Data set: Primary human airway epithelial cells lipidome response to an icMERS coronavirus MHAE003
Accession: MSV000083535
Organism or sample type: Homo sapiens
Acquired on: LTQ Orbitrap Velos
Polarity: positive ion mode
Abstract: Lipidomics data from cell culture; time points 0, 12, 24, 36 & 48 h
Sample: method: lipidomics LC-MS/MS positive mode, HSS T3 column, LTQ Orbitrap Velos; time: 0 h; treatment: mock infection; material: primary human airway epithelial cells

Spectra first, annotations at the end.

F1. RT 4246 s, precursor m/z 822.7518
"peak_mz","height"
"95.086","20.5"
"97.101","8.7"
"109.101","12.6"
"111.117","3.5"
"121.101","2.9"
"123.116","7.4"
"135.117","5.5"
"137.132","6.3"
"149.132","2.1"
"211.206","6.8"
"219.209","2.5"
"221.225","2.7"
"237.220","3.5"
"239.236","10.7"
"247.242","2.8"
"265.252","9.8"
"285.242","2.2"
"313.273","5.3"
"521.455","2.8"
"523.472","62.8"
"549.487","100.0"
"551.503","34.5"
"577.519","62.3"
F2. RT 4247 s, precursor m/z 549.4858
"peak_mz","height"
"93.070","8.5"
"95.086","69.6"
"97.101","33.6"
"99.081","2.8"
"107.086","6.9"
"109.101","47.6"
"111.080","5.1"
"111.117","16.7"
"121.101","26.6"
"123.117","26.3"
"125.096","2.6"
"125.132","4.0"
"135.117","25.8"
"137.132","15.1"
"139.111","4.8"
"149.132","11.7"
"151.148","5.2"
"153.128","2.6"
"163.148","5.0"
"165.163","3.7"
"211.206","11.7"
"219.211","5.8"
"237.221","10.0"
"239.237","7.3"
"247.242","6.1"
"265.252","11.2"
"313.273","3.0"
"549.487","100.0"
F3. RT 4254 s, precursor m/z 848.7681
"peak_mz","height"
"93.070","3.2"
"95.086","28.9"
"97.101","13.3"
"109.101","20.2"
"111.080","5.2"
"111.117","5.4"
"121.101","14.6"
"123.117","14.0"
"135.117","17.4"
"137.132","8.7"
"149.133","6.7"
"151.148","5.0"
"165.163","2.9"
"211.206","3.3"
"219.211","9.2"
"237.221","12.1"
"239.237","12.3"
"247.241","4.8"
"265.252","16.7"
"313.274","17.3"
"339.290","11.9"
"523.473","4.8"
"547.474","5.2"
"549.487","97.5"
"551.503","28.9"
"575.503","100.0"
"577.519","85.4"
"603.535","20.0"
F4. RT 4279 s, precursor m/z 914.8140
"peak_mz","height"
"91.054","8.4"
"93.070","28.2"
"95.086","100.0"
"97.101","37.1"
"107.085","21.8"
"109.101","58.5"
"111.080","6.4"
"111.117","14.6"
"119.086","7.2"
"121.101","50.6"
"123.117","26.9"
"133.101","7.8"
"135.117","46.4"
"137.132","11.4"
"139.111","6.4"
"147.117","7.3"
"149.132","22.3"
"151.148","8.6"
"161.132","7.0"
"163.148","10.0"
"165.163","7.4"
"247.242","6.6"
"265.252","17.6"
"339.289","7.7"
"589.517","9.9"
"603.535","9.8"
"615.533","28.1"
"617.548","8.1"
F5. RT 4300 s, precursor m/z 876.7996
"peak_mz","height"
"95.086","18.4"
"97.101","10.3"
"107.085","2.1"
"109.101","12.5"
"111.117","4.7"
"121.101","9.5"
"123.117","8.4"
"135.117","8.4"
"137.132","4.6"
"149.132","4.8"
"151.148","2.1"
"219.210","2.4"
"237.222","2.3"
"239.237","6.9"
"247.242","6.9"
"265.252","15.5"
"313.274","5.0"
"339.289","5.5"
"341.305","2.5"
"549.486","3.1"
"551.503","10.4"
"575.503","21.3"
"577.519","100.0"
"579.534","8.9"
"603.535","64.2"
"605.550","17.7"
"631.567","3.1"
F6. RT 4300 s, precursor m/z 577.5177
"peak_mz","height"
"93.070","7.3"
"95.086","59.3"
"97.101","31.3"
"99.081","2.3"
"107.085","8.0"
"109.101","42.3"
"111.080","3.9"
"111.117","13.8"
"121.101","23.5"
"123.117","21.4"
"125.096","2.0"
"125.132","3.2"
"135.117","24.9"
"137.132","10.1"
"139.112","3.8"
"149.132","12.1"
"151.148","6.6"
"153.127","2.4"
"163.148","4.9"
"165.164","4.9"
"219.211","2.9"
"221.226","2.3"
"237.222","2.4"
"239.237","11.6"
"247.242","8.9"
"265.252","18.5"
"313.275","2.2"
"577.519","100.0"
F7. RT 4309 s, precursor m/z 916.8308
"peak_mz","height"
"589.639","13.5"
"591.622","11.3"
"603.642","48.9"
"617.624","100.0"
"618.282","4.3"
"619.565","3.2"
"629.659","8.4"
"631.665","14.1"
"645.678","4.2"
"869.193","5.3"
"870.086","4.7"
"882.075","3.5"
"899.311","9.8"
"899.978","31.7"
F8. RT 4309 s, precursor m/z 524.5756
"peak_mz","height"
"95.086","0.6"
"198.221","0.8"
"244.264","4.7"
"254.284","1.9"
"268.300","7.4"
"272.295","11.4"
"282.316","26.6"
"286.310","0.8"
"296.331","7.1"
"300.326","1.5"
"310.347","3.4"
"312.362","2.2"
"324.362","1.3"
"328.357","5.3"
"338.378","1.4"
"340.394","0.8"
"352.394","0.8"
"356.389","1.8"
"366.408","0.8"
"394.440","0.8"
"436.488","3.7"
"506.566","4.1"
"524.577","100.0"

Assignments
F1 (822.7518): [M+NH4]+ of TG 48:1, C51H96O6 (rule-based lipid annotation).
Peak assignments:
  95.086 = C7H11+
  97.101 = C7H13+
  109.101 = C8H13+
  123.116 = C9H15+
  135.117 = C10H15+
  137.132 = C10H17+
  211.206 = C14H27O+
  239.236 = C16H31O+
  265.252 = C18H33O+
  313.273 = C19H37O3+
  523.472 = C33H63O4+
  549.487 = C35H65O4+
  551.503 = C35H67O4+
  577.519 = C37H69O4+
F2 (549.4858): C35H65O4+; most likely C35H66O5 as [M+H-H2O]+. No structure assigned. Class: Glycerolipids.
Peak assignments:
  93.070 = C7H9+
  95.086 = C7H11+
  97.101 = C7H13+
  99.081 = C6H11O+
  107.086 = C8H11+
  109.101 = C8H13+
  111.080 = C7H11O+
  111.117 = C8H15+
  121.101 = C9H13+
  123.117 = C9H15+
  125.132 = C9H17+
  135.117 = C10H15+
  137.132 = C10H17+
  139.111 = C9H15O+
  149.132 = C11H17+
  151.148 = C11H19+
  163.148 = C12H19+
  165.163 = C12H21+
  211.206 = C14H27O+
  219.211 = C16H27+
  237.221 = C16H29O+
  239.237 = C16H31O+
  247.242 = C18H31+
  265.252 = C18H33O+
  313.273 = C19H37O3+
  549.487 = C35H65O4+ (precursor)
F3 (848.7681): Lipid: TG 50:2 (C53H98O6, [M+NH4]+).
Peak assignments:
  95.086 = C7H11+
  97.101 = C7H13+
  109.101 = C8H13+
  111.080 = C7H11O+
  111.117 = C8H15+
  121.101 = C9H13+
  123.117 = C9H15+
  135.117 = C10H15+
  137.132 = C10H17+
  149.133 = C11H17+
  151.148 = C11H19+
  219.211 = C16H27+
  237.221 = C16H29O+
  239.237 = C16H31O+
  247.241 = C18H31+
  265.252 = C18H33O+
  313.274 = C19H37O3+
  339.290 = C21H39O3+
  523.473 = C33H63O4+
  547.474 = C35H63O4+
  549.487 = C35H65O4+
  551.503 = C35H67O4+
  575.503 = C37H67O4+
  577.519 = C37H69O4+
  603.535 = C39H71O4+
F4 (914.8140): triacylglycerol; TG 55:4; C58H104O6; [M+NH4]+. Sum composition; the individual chains are not resolved.
Peak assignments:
  91.054 = C7H7+
  93.070 = C7H9+
  95.086 = C7H11+
  97.101 = C7H13+
  107.085 = C8H11+
  109.101 = C8H13+
  111.080 = C7H11O+
  111.117 = C8H15+
  119.086 = C9H11+
  121.101 = C9H13+
  123.117 = C9H15+
  133.101 = C10H13+
  135.117 = C10H15+
  137.132 = C10H17+
  139.111 = C9H15O+
  147.117 = C11H15+
  149.132 = C11H17+
  151.148 = C11H19+
  161.132 = C12H17+
  163.148 = C12H19+
  165.163 = C12H21+
  247.242 = C18H31+
  265.252 = C18H33O+
  339.289 = C21H39O3+
  589.517 = C38H69O4+
  603.535 = C39H71O4+
  615.533 = C40H71O4+
  617.548 = C40H73O4+
F5 (876.7996): Lipid: TG 52:2 (C55H102O6, [M+NH4]+).
Peak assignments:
  95.086 = C7H11+
  97.101 = C7H13+
  109.101 = C8H13+
  111.117 = C8H15+
  121.101 = C9H13+
  123.117 = C9H15+
  135.117 = C10H15+
  137.132 = C10H17+
  149.132 = C11H17+
  239.237 = C16H31O+
  247.242 = C18H31+
  265.252 = C18H33O+
  313.274 = C19H37O3+
  339.289 = C21H39O3+
  551.503 = C35H67O4+
  575.503 = C37H67O4+
  577.519 = C37H69O4+
  579.534 = C37H71O4+
  603.535 = C39H71O4+
  605.550 = C39H73O4+
F6 (577.5177): Composition C37H69O4+; not identified further. Class: Glycerolipids.
Peak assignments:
  93.070 = C7H9+
  95.086 = C7H11+
  97.101 = C7H13+
  107.085 = C8H11+
  109.101 = C8H13+
  111.080 = C7H11O+
  111.117 = C8H15+
  121.101 = C9H13+
  123.117 = C9H15+
  125.132 = C9H17+
  135.117 = C10H15+
  137.132 = C10H17+
  139.112 = C9H15O+
  149.132 = C11H17+
  151.148 = C11H19+
  163.148 = C12H19+
  165.164 = C12H21+
  219.211 = C16H27+
  239.237 = C16H31O+
  247.242 = C18H31+
  265.252 = C18H33O+
  577.519 = C37H69O4+ (precursor)
F7 (916.8308): C58H110NO6+; most likely C58H106O6 as [M+NH4]+. No structure assigned. Class: Glycerolipids.
Peak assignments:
  603.642 = C42H83O+
  617.624 = C42H81O2+
  629.659 = C44H85O+
F8 (524.5756): C35H74NO+; most likely C35H73NO as [M+H]+. No structure assigned. Class: Organonitrogen compounds.
Candidates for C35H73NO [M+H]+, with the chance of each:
  CCCCCCCCCCCCCCCCCC[NH+]([O-])CCCCCCCCCCCCCCCCC (in silico), p=0.12
  something else, p=0.88
Peak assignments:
  244.264 = C15H34NO+
  254.284 = C17H36N+
  268.300 = C18H38N+
  272.295 = C17H38NO+
  282.316 = C19H40N+
  296.331 = C20H42N+
  300.326 = C19H42NO+
  310.347 = C21H44N+
  312.362 = C21H46N+
  324.362 = C22H46N+
  328.357 = C21H46NO+
  338.378 = C23H48N+
  356.389 = C23H50NO+
  436.488 = C30H62N+
  506.566 = C35H72N+
  524.577 = C35H74NO+ (precursor)
